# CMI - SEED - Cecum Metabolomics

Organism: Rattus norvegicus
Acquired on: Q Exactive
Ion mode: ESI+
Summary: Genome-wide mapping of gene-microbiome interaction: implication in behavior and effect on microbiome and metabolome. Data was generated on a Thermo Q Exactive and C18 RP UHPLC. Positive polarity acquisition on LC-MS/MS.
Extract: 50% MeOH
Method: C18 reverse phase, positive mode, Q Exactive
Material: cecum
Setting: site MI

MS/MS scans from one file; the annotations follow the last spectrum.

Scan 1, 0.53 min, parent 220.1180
strong (>30%): 90.0549 [C3H8NO2+] 202.1073 [C9H16NO4+ (loss of H2O)]
medium (5-30%): 60.0448 72.0446 [C3H6NO+] 85.0648 [C5H9O+] 86.0964 [C5H12N+] 98.0236 [C4H4NO2+] 103.0753 [C5H11O2+ (piece *C(O)C(C)(C)CO)] 116.0341 [C4H6NO3+ (piece *C(=O)NCCC(=O)O)] 124.0756 [C7H10NO+ (loss of C2H8O4)] 132.1019 142.0863 [C7H12NO2+ (loss of C2H6O3)] 174.0912 184.0968 [C9H14NO3+ (loss of 2 H2O)] 202.0864 220.1179 [precursor]
weak (<5%): 57.0703 [C4H9+] 59.0495 [C3H7O+] 69.0702 [C5H9+] 95.0490 [C6H7O+] 166.0862 [C9H12NO2+ (loss of 3 H2O)] 174.1135
Scan 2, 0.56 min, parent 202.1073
strong (>30%): 86.0965 [C5H12N+] 142.0861 [C7H12NO2+ (loss of C2H4O2)] 184.0966 [C9H14NO3+ (loss of H2O)] 202.1072 [precursor]
medium (5-30%): 57.0703 [C4H9+] 72.0446 [C3H6NO+] 73.0286 [C3H5O2+] 95.0491 [C6H7O+] 98.0235 [C4H4NO2+] 100.0392 [C4H6NO2+] 113.0596 [C6H9O2+ (loss of C3H7NO2)] 116.0342 [C4H6NO3+ (loss of C5H10O)] 124.0758 [C7H10NO+ (loss of C2H6O3)] 156.1019 [C8H14NO2+ (loss of CH2O2)] 156.1384 160.0966 [C7H14NO3+ (loss of C2H2O)] 173.1288
weak (<5%): 60.0448 [C2H6NO+] 69.0703 [C5H9+] 70.0290 [C3H4NO+] 85.0649 [C5H9O+] 96.0444 [C5H6NO+]
Scan 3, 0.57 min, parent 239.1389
strong (>30%): 239.1392 [precursor]
medium (5-30%): 55.0547 [C4H7+] 58.0656 [C3H8N+] 70.0652 [C4H8N+] 72.0810 [C4H10N+] 84.0808 [C5H10N+] 101.0598 [C5H9O2+] 101.1071 [C5H13N2+] 102.0913 [C5H12NO+] 108.0441 [C6H6NO+] 120.0806 [C8H10N+] 138.0911 [C8H12NO+] 139.0868 [C7H11N2O+] 140.0344 [C6H6NO3+ (loss of C6H13N)] 150.0545 [C8H8NO2+ (loss of C4H11NO)] 175.0379 175.1229 [C11H15N2+ (loss of CH2O2 + H2O)] 176.0708 [C10H10NO2+ (loss of C2H9NO)] 176.1062 [C11H14NO+ (loss of CH5NO2)] 178.0862 [C10H12NO2+ (loss of C2H7NO)] 194.0817 [C10H12NO3+ (loss of C2H7N)] 221.1294
Scan 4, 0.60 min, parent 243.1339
strong (>30%): 86.0964 [C5H12N+] 243.1334 [precursor]
medium (5-30%): 70.0653 [C4H8N+] 83.0605 [C4H7N2+] 84.0444 [C4H6NO+] 129.0656 [C5H9N2O2+] 132.1019 [C6H14NO2+] 196.1444 197.1284 [C10H17N2O2+ (loss of CH2O2)]
weak (<5%): 80.0495 [C5H6N+] 82.0652 [C5H8N+] 84.0808 [C5H10N+] 94.0650 [C6H8N+] 100.0757 [C5H10NO+] 101.0599 [C5H9O2+] 112.0368 116.0706 [C5H10NO2+] 126.0912 [C7H12NO+] 136.0752 [C8H10NO+] 154.0856 [C8H12NO2+ (loss of C3H7NO2)] 224.0909 225.1605
Scan 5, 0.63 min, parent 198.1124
strong (>30%): 138.0912 [C8H12NO+ (loss of C2H4O2)] 198.1121 [precursor]
medium (5-30%): 152.1070 [C9H14NO+ (loss of CH2O2)] 180.1015 [C10H14NO2+ (loss of H2O)]
weak (<5%): 81.0336 [C5H5O+] 84.0443 86.0963 [C5H12N+] 100.0756 [C5H10NO+ (loss of C5H6O2)] 112.0756 [C6H10NO+ (loss of C4H6O2)] 139.0944
Scan 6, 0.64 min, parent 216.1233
strong (>30%): 138.0913 [C8H12NO+ (loss of C2H6O3)] 198.1124 [C10H16NO3+ (loss of H2O)]
medium (5-30%): 70.0653 [C4H8N+] 121.0652 [C8H9O+ (loss of C2H9NO3)] 152.1076 [C9H14NO+ (loss of CH2O2 + H2O)] 216.1238 [precursor]
weak (<5%): 62.0553 74.0603 84.0444 84.0813 [C5H10N+] 86.0968 93.9374 147.9739 157.0262 180.1026 [C10H14NO2+ (loss of 2 H2O)] 199.1162
Scan 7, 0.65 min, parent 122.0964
strong (>30%): 122.0963 [precursor]
medium (5-30%): 97.0076 105.0698 [C8H9+ (loss of NH3)] 107.0726 [C7H9N+•]
weak (<5%): 53.0391 [C4H5+ (loss of C4H7N)] 62.9294 67.0546 [C5H7+ (loss of C3H5N)] 72.9374 78.9973 79.0545 [C6H7+ (loss of C2H5N)] 80.9453 90.9482 94.0651 [C6H8N+ (loss of C2H4)] 94.0732 95.0490 96.0441 99.0032 100.0242 103.0540 104.0086 104.0575 116.9662
Scan 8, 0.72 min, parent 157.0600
strong (>30%): 97.0283 [C5H5O2+ (loss of CH4N2O)] 157.0607 [precursor]
medium (5-30%): 69.0337 [C4H5O+ (loss of C2H4N2O2)] 86.0601 [C4H8NO+ (loss of C2HNO2)] 112.0757 114.0549 [C5H8NO2+ (loss of HNCO)] 115.9641 129.0657 [C5H9N2O2+ (loss of CO)] 132.0653
weak (<5%): 56.9651 68.9973 [C3HO2+ (loss of C3H8N2O)] 74.9379 84.0807 100.0757 110.0710 133.9741
Scan 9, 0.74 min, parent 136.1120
strong (>30%): 136.1119 [precursor]
medium (5-30%): 91.0541 [C7H7+ (loss of C2H7N)] 121.0883 [C8H11N+•]
weak (<5%): 55.9347 76.9331 79.0542 [C6H7+ (loss of C3H7N)] 80.0494 [C5H6N+ (loss of C4H8)] 81.0700 [C6H9+ (loss of C3H5N)] 93.0578 93.1275 107.0491 108.0442 108.0519 110.0346 117.9595 119.0489 123.0315
Scan 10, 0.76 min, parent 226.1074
strong (>30%): 126.0548 [C6H8NO2+] 226.1073 [precursor]
medium (5-30%): 55.0547 [C4H7+] 83.0491 [C5H7O+] 101.0596 [C5H9O2+]
weak (<5%): 59.0495 82.0651 [C5H8N+] 127.0388 127.0584 157.0606 166.0861 208.0968 [C11H14NO3+ (loss of H2O)]
Scan 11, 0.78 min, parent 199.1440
strong (>30%): 74.0966 [C4H12N+] 199.1438 [precursor]
medium (5-30%): 100.0758 [C5H10NO+ (loss of C5H9NO)] 138.0910 [C8H12NO+ (loss of C2H7NO)]
weak (<5%): 70.0652 [C4H8N+] 72.0811 [C4H10N+] 84.0809 [C5H10N+] 86.0968 [C5H12N+] 126.0932 152.1074 [C9H14NO+ (loss of CH5NO)] 154.0868 [C8H12NO2+ (loss of C2H7N)] 190.9892 192.8727
Scan 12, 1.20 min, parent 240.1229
strong (>30%): 140.0704 [C7H10NO2+] 240.1227 [precursor]
medium (5-30%): 55.0547 [C4H7+] 101.0596 [C5H9O2+]
weak (<5%): 59.0495 69.9002 83.0490 95.0764 148.0546 154.8695 165.8895
Scan 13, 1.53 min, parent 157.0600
strong (>30%): 97.0284 [C5H5O2+ (loss of CH4N2O)] 157.0608 [precursor]
medium (5-30%): 69.0338 [C4H5O+ (loss of C2H4N2O2)] 86.0600 [C4H8NO+ (loss of C2HNO2)] 114.0548 [C5H8NO2+ (loss of HNCO)] 115.9639 129.0657 [C5H9N2O2+ (loss of CO)]
weak (<5%): 56.9652 68.9973 [C3HO2+ (loss of C3H8N2O)] 74.9378 132.0655
Scan 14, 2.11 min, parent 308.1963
strong (>30%): 84.0808 [C5H10N+] 176.0703 [C10H10NO2+]
medium (5-30%): 67.9320 171.1496 [C9H19N2O+] 251.7822 263.1379 [C14H19N2O3+ (loss of C2H7N)] 297.3169 308.1965 [precursor]
weak (<5%): 50.9513 70.0655 72.0024 85.0836 88.0754 [C4H10NO+] 96.0442 [C5H6NO+] 117.0460 120.0807 [C8H10N+] 151.9321 201.7883 206.0299 267.1863 289.0010
Scan 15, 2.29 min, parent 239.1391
strong (>30%): 175.1227 [C11H15N2+ (loss of CH2O2 + H2O)] 221.1282 [C12H17N2O2+ (loss of H2O)]
medium (5-30%): 222.0767 225.0856 239.1391 [precursor]
weak (<5%): 73.0275 150.0026
Scan 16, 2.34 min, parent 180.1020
strong (>30%): 55.0547 [C4H7+] 80.0495 [C5H6N+] 101.0596 [C5H9O2+ (loss of C5H5N)] 180.1016 [precursor]
medium (5-30%): 56.9653 59.0495 [C3H7O+] 83.0491 [C5H7O+ (loss of C5H7NO)] 94.0651 [C6H8N+ (loss of C4H6O2)] 120.0805 [C8H10N+ (loss of C2H4O2)] 150.0912 [C9H12NO+ (loss of CH2O)]
weak (<5%): 116.0016
Scan 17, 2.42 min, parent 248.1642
strong (>30%): 148.1119 [C10H14N+] 248.1647 [precursor]
medium (5-30%): 55.0548 [C4H7+] 101.0596 [C5H9O2+]
weak (<5%): 54.0152 83.0490 [C5H7O+] 83.0944 84.9595 97.0093 120.0803 [C8H10N+] 136.9680 144.0811 [C10H10N+]
Scan 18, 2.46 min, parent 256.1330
strong (>30%): 156.0807 [C11H10N+] 256.1328 [precursor]
medium (5-30%): 55.0546 [C4H7+] 83.0493 [C5H7O+] 101.0596 [C5H9O2+]
weak (<5%): 59.0497 [C3H7O+] 70.0655 84.0806 84.9605 121.8918 140.0687 157.0848 209.1919
Scan 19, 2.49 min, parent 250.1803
strong (>30%): 150.1277 [C10H16N+] 250.1803 [precursor]
medium (5-30%): 55.0548 [C4H7+] 101.0596 [C5H9O2+]
weak (<5%): 84.0809 [C5H10N+]
Scan 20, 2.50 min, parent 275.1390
strong (>30%): 84.0808 [C5H10N+] 112.0757 [C6H10NO+] 130.0861 [C6H12NO2+] 140.0705 [C7H10NO2+] 257.1285 [C15H17N2O2+ (loss of H2O)] 275.1379 [precursor]
medium (5-30%): 70.0655 [C4H8N+] 101.0596 [C5H9O2+] 130.0648 [C9H8N+]
weak (<5%): 217.9865 240.1967
Scan 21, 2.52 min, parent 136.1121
strong (>30%): 136.1120 [precursor]
medium (5-30%): 91.0543 [C7H7+ (loss of C2H7N)] 121.0886 [C8H11N+•]
weak (<5%): 67.0545 [C5H7+ (loss of C4H7N)] 70.9427 79.0543 [C6H7+ (loss of C3H7N)] 80.8908 81.0697 [C6H9+ (loss of C3H5N)] 95.0493 107.0854 [C8H11+ (loss of CH3N)] 108.0810 [C7H10N+ (loss of C2H4)] 109.0647 119.0494
Scan 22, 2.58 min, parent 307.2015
strong (>30%): 122.0962 [C8H12N+] 182.1175 [C10H16NO2+]
medium (5-30%): 55.0548 [C4H7+] 70.0657 [C4H8N+] 83.0495 [C5H7O+] 84.0809 [C5H10N+] 164.1067 [C10H14NO+] 168.1311 186.8106 190.1227 [C12H16NO+] 208.1334 [C12H18NO2+ (loss of C5H9NO)] 247.1797 [C15H23N2O+ (loss of C2H4O2)] 266.8069 290.8477 307.2014 [precursor]
weak (<5%): 50.0567 83.0544 148.8092
Scan 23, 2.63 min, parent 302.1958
strong (>30%): 112.0756 [C6H10NO+] 140.0704 [C7H10NO2+] 302.1955 [precursor]
medium (5-30%): 55.0546 [C4H7+] 84.0807 [C5H10N+] 100.0756 [C5H10NO+] 101.0596 [C5H9O2+] 166.1226 [C10H16NO+] 184.1331 [C10H18NO2+] 238.1803 [C14H24NO2+ (loss of CH2O2 + H2O)] 266.1747 [C15H24NO3+ (loss of 2 H2O)]
weak (<5%): 59.0493 83.0491 [C5H7O+] 118.0861 121.1008 149.0956 [C10H13O+] 168.1025 202.1433 [C10H20NO3+] 220.1698 248.1638 267.1773 284.1844
Scan 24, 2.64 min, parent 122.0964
strong (>30%): 79.0544 [C6H7+ (loss of C2H5N)] 93.0698 [C7H9+ (loss of CH3N)] 122.0964 [precursor]
medium (5-30%): 67.0545 [C5H7+ (loss of C3H5N)] 80.0577 94.0732 107.0728
weak (<5%): 55.0547 [C4H7+ (loss of C4H5N)] 68.0578 79.0180 88.0231 91.0542 [C7H7+ (loss of CH5N)] 95.0492 97.0076 116.9662
Scan 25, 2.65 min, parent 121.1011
strong (>30%): 67.0545 [C5H7+ (loss of C4H6)] 79.0544 [C6H7+ (loss of C3H6)] 93.0698 [C7H9+ (loss of C2H4)] 121.1011 [precursor]
medium (5-30%): 91.0542 [C7H7+ (loss of C2H6)]
weak (<5%): 55.0547 [C4H7+ (loss of C5H6)] 80.0577 94.0731 105.0698

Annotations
1 (220.1180): Neutral formula C9H17NO5 ([M+H]+); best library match pantothenic acid, SMILES CC(C)(CO)C(O)C(=O)NCCC(=O)O. (Organooxygen compounds)
2 (202.1073): The ion is C9H16NO4+. Likely class: Organooxygen compounds. (p = 1.00)
3 (239.1389): The ion is C12H19N2O3+.
4 (243.1339): The ion is C11H19N2O4+. Likely class: Carboxylic acids and derivatives.
5 (198.1124): The ion is C10H16NO3+.
6 (216.1233): Ion C10H18NO4+, likely [M+H]+ of C10H17NO4; structure open. (p = 0.93)
7 (122.0964): The ion is C8H12N+. Likely class: Benzene and substituted derivatives. (p = 1.00).
Possible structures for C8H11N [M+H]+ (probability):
- 2,6-Xylidine, Cc1cccc(C)c1N: 0.12
- none of these: 0.88
8 (157.0600): Ion C6H9N2O3+, likely [M+H]+ of C6H8N2O3; structure open. (p = 0.97).
Possible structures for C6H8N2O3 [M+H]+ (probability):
- 5-ethyl-1,3-diazinane-2,4,6-trione, CCC1C(=O)NC(=O)NC1=O: 0.44
- 6-(hydroxymethylidene)-5-methyl-1,3-diazinane-2,4-dione, CC1C(=O)NC(=O)NC1=CO: 0.09
- 4-methyl-2,6-dioxo-1,3-diazinane-5-carbaldehyde, CC1NC(=O)NC(=O)C1C=O: 0.04
- none of these: 0.43
9 (136.1120): The ion is C9H14N+. (p = 1.00)
10 (226.1074): Tentative composition C11H16NO4+. (p = 0.63).
Possible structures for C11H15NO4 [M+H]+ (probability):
- 5-(3-hydroxy-2-methyl-4-oxo-1-pyridinyl)pentanoic acid, Cc1c(O)c(=O)ccn1CCCCC(=O)O: 0.35
- none of these: 0.65
11 (199.1440): The ion is C10H19N2O2+. (p = 0.99).
Possible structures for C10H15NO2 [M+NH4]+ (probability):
- Etilefrine, CCNCC(O)c1cccc(O)c1: 0.23
- none of these: 0.77
12 (240.1229): The ion is C12H18NO4+. (p = 0.99).
Possible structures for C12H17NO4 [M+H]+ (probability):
- CCc1c(O)c(=O)ccn1CCCCC(=O)O (in silico): 0.17
- none of these: 0.83
13 (157.0600): The ion is C6H9N2O3+. Likely class: Diazines. May be an in-source fragment.
14 (308.1963): The ion is C16H26N3O3+.
15 (239.1391): The ion is C12H19N2O3+.
16 (180.1020): The ion is C10H14NO2+. (p = 1.00).
Possible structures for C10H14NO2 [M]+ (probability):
- carboxybutylpyridinium, O=C(O)CCCC[n+]1ccccc1: 0.29
- none of these: 0.71
17 (248.1642): The ion is C15H22NO2+. (p = 1.00)
18 (256.1330): Ion C16H18NO2+, likely [M]+ of C16H18NO2; structure open.
Possible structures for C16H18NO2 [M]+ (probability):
- O=C(O)CCCC[n+]1ccc(-c2ccccc2)cc1 (in silico): 0.18
- O=C(O)CCCC[n+]1cccc(-c2ccccc2)c1 (in silico): 0.03
- none of these: 0.79
19 (250.1803): The ion is C15H24NO2+.
20 (275.1390): Ion C15H19N2O3+, likely [M+H]+ of C15H18N2O3; structure open.
Possible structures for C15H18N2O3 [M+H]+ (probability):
- O=C(O)CCCCNCC(=O)c1c[nH]c2ccccc12 (in silico): 0.10
- none of these: 0.90
21 (136.1121): The ion is C9H14N+.
22 (307.2015): Ion C17H27N2O3+, likely [M+H]+ of C17H26N2O3; structure open. (p = 0.73)
23 (302.1958): Ion C15H28NO5+, likely [M+H]+ of C15H27NO5; structure open. (p = 0.93)
24 (122.0964): The ion is C8H12N+. (p = 1.00)
25 (121.1011): The ion is C9H13+.
